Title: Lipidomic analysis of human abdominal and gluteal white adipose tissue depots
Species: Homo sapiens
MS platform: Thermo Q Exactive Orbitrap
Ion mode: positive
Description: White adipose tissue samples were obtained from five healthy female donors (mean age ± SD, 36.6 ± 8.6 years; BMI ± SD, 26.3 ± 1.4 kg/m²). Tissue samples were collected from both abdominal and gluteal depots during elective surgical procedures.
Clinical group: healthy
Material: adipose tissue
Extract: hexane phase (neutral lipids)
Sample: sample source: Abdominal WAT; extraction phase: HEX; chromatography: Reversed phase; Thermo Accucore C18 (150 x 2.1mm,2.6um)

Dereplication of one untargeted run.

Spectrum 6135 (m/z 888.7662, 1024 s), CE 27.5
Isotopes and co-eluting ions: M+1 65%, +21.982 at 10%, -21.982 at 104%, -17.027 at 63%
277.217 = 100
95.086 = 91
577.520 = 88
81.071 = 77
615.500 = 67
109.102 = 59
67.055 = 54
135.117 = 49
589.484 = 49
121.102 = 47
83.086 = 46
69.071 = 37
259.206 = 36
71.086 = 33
Ion formula C55H102NO7+; adduct and structure open. Class: Glycerolipids. Estimated probability 0.92.

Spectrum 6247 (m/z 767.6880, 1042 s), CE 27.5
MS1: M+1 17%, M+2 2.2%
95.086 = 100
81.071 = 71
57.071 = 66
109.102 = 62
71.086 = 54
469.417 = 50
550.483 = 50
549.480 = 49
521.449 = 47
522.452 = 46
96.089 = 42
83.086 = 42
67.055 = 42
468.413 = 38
Ion formula C46H91N2O6+; adduct and structure open. This ion alone may not settle the call. Estimated probability 0.96.

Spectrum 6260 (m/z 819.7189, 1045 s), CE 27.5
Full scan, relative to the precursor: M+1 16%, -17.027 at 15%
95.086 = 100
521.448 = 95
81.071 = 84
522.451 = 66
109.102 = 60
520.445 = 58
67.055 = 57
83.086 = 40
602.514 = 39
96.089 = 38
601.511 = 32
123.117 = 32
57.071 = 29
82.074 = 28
Ion formula C50H95N2O6+; adduct and structure open. This ion alone may not settle the call. Estimated probability 0.92.

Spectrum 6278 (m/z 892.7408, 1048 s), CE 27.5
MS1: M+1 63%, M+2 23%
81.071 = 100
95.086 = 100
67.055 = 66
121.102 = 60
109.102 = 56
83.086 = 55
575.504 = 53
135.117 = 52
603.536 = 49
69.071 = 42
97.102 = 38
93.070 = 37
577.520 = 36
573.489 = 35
Ion C57H98NO6+, likely [M+NH4]+ of C57H94O6; structure open. Class: Glycerolipids. Estimated probability 0.96.

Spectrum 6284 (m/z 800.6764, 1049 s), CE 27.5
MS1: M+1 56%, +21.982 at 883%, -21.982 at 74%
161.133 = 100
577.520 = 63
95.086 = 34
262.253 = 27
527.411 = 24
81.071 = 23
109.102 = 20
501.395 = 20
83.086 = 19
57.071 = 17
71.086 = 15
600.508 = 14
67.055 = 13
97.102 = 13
Ion formula C50H90NO6+; adduct and structure open. Class: Glycerolipids. Estimated probability 0.96.

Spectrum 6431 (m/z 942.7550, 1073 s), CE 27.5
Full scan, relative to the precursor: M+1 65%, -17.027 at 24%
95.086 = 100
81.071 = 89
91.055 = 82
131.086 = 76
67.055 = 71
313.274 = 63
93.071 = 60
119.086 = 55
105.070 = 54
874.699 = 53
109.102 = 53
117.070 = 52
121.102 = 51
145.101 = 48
Ion formula C61H100NO6+; adduct and structure open. Estimated probability 1.00.

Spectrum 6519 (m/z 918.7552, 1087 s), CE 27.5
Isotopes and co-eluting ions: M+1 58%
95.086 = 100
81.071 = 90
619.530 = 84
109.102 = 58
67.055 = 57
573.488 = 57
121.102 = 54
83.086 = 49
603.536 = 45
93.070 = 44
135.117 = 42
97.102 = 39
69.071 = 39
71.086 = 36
Level 3: TG 56:9 | C59H96O6 | [M+NH4]+.

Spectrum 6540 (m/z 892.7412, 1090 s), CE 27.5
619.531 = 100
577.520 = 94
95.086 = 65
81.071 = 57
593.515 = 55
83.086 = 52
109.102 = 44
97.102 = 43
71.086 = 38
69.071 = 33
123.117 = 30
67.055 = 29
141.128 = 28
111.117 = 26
Ion formula probably C57H98NO6+.

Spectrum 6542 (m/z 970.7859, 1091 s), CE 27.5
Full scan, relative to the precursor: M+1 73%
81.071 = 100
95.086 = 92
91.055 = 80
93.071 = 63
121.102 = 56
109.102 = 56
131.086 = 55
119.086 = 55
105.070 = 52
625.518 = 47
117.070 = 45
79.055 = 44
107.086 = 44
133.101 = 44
Ion formula probably C63H104NO6+.

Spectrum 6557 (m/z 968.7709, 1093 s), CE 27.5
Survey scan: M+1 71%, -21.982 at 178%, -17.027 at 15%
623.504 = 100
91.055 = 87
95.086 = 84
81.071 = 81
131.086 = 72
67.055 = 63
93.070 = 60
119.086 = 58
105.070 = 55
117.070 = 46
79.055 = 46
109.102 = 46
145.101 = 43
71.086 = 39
Ion formula C63H102NO6+; adduct and structure open. Estimated probability 1.00.

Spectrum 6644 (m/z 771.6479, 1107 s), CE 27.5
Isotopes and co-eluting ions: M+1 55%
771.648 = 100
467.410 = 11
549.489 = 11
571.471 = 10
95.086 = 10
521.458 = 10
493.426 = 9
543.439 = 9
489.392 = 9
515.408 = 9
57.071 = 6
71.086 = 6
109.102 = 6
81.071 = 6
Ion C47H88NaO6+, likely [M+Na]+ of C47H88O6; structure open. Class: Glycerolipids. Estimated probability 0.98.

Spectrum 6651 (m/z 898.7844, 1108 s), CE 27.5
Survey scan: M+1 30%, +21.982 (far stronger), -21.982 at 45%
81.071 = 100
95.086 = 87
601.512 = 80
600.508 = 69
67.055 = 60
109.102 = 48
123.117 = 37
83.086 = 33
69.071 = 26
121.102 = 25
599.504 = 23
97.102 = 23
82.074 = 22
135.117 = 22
Ion formula C57H104NO6+; adduct and structure open. Estimated probability 1.00.

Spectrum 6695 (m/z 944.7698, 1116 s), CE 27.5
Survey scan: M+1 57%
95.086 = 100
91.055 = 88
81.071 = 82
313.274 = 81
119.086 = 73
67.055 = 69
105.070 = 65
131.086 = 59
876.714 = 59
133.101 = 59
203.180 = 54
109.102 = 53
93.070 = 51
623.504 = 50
Ion formula C61H102NO6+; adduct and structure open. Class: Glycerolipids. Estimated probability 0.99.

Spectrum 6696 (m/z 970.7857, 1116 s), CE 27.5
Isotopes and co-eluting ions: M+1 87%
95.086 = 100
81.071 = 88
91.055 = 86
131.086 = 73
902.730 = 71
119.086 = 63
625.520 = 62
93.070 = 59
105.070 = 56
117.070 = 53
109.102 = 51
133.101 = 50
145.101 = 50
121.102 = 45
Ion formula C63H104NO6+; adduct and structure open. Estimated probability 1.00.

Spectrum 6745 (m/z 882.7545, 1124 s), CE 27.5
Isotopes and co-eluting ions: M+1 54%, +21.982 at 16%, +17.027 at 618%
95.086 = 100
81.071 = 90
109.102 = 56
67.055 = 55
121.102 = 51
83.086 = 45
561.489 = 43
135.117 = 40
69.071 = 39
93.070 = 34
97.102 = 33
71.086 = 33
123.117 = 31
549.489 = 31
Ion C56H100NO6+, likely [M+NH4]+ of C56H96O6; structure open. Estimated probability 0.97.

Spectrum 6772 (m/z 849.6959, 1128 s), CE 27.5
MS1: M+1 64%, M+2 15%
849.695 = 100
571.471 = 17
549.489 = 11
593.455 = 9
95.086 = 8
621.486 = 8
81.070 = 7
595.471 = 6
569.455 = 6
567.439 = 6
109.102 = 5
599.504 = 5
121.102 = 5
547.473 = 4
Ion formula probably C53H94NaO6+.

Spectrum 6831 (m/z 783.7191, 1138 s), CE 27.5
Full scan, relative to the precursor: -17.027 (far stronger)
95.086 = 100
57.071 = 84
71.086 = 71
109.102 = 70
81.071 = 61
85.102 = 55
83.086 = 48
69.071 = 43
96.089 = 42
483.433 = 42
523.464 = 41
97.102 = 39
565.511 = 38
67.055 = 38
Ion formula C47H95N2O6+; adduct and structure open. This ion alone may not settle the call. Estimated probability 0.95.

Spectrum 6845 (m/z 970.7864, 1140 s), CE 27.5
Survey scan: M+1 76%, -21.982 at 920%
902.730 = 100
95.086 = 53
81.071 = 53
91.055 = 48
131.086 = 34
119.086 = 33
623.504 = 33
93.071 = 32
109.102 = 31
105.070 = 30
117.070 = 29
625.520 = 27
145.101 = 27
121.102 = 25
Ion formula C63H104NO6+; adduct and structure open. Estimated probability 1.00.

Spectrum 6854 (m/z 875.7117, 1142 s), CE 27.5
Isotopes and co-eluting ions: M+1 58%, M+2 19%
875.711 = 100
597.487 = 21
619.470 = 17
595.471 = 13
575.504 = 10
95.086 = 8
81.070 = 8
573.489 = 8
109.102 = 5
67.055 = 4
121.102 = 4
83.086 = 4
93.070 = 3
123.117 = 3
Ion C55H96NaO6+, likely [M+Na]+ of C55H96O6; structure open. Estimated probability 0.92.

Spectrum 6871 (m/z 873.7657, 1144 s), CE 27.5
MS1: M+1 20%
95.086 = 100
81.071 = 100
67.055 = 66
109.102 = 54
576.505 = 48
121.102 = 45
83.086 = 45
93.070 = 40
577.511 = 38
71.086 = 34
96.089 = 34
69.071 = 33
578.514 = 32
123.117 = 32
Ion formula C54H101N2O6+; adduct and structure open. This ion alone may not settle the call. Estimated probability 0.97.

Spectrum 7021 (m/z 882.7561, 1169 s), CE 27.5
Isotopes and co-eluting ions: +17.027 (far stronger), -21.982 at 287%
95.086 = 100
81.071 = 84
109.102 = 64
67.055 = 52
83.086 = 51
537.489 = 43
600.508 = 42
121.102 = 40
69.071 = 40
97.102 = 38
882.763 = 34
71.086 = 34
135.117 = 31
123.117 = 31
Ion C56H100NO6+, likely [M+NH4]+ of C56H96O6; structure open. Estimated probability 0.95.

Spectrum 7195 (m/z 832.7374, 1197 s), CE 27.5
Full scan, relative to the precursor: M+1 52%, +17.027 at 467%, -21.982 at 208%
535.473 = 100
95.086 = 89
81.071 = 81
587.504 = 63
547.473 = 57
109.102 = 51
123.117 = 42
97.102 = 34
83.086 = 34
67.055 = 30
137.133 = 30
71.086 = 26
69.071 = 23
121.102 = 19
Ion C52H98NO6+, likely [M+NH4]+ of C52H94O6; structure open. Estimated probability 0.97.

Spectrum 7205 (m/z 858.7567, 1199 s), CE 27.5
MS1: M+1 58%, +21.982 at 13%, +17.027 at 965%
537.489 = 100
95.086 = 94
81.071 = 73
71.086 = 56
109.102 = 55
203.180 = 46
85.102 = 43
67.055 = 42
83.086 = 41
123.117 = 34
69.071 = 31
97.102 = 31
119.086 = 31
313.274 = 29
Ion formula probably C54H100NO6+.

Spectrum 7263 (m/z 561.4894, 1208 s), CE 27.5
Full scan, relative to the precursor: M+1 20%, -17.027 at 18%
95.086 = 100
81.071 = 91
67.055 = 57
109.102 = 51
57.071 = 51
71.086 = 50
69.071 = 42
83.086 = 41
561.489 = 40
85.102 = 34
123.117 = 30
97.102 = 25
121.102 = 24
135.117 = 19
Ion formula C36H65O4+; adduct and structure open. Estimated probability 1.00.

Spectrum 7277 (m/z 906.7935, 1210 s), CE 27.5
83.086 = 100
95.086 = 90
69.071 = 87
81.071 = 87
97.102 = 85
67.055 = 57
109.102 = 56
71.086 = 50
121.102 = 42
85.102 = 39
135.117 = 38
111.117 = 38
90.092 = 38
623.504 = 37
Ion formula C59H104NO5+; adduct and structure open. This ion alone may not settle the call. Estimated probability 0.95.

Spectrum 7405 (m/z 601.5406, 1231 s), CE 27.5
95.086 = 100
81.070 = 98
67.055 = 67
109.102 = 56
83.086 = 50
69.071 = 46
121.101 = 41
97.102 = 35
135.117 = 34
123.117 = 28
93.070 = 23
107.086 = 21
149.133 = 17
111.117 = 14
Ion formula C36H73O6+; adduct and structure open. Estimated probability 0.99.

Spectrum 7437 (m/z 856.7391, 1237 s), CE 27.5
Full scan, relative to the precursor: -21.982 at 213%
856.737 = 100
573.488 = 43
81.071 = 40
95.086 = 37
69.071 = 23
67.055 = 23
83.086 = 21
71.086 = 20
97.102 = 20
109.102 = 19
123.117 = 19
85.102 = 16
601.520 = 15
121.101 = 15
Ion formula C52H99NNaO6+; adduct and structure open. This ion alone may not settle the call. Estimated probability 0.96.

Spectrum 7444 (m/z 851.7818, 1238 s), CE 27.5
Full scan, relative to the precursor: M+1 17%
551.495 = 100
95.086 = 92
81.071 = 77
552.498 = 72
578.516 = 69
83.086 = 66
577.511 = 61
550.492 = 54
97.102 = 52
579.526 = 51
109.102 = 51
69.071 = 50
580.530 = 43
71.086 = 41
Ion formula C52H103N2O6+; adduct and structure open. This ion alone may not settle the call. Estimated probability 0.98.

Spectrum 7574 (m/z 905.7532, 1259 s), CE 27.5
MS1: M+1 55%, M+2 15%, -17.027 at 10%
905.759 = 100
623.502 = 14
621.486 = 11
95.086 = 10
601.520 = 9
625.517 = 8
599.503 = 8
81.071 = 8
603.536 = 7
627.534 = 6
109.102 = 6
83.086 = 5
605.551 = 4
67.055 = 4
Ion formula probably C57H102NaO6+.

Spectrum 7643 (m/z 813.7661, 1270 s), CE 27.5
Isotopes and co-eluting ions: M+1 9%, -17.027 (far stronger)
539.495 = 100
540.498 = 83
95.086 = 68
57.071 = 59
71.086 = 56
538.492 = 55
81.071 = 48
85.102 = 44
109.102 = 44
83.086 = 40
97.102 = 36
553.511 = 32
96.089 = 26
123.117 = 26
Ion formula C49H101N2O6+; adduct and structure open. This ion alone may not settle the call. Estimated probability 0.97.

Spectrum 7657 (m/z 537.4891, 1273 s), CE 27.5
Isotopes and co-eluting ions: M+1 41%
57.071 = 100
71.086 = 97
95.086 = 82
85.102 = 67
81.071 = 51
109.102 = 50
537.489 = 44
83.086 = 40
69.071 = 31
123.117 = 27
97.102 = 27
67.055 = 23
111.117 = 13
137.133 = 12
Ion formula C34H65O4+; adduct and structure open. Estimated probability 1.00.

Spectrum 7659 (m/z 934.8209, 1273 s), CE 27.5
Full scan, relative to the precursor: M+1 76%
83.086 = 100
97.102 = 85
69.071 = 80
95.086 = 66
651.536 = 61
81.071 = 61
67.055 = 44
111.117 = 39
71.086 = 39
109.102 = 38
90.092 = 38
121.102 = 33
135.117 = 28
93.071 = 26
Ion formula C61H108NO5+; adduct and structure open. This ion alone may not settle the call. Estimated probability 0.98.

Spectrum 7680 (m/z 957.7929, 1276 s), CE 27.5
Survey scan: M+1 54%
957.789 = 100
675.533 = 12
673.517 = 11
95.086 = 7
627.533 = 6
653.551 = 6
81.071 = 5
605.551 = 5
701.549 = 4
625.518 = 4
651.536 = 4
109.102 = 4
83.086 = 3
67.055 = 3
Ion C61H106NaO6+, likely [M+Na]+ of C61H106O6; structure open. Estimated probability 0.94.
